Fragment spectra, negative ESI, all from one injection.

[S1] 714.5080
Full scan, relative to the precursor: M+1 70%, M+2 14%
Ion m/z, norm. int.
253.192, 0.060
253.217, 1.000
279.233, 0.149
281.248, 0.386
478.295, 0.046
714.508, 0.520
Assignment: [M-H]- of PE 16:1_18:1, C39H74NO8P (rule-based lipid annotation). Retention time: 844 s. Energy setting: 21.5.
Assigned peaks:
714.508 C39H73NO8P- (precursor)
478.295 C23H45NO7P-
281.248 C18H33O2-
279.233 C18H31O2-
253.217 C16H29O2-

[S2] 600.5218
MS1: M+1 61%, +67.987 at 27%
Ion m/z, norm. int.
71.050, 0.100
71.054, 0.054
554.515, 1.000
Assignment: The ion is C35H70NO6-. Retention time: 849 s. Energy setting: 21.5.
Assigned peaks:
554.515 C34H68NO4- loss of CH2O2
71.050 C4H7O-

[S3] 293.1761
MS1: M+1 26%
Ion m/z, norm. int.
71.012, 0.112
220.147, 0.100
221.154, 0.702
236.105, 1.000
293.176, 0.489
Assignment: The ion is C17H25O4-. Retention time: 848 s. Energy setting: 21.5.
Assigned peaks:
293.176 C17H25O4- (precursor)
236.105 C13H16O4-•
221.154 C14H21O2- loss of C3H4O2

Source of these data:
Source: Solanum lycopersicum
Acquired on: Thermo Q Exactive Plus Orbitrap
Study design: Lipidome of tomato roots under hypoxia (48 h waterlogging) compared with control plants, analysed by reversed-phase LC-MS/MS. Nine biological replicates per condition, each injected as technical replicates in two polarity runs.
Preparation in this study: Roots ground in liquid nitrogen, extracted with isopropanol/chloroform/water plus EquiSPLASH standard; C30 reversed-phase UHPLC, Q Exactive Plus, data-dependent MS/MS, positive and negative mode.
Material: roots
Method: C30 reversed phase, negative mode
Treatment: control (no waterlogging)
Extract: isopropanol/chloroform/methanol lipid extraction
Strain: Moneymaker
Project: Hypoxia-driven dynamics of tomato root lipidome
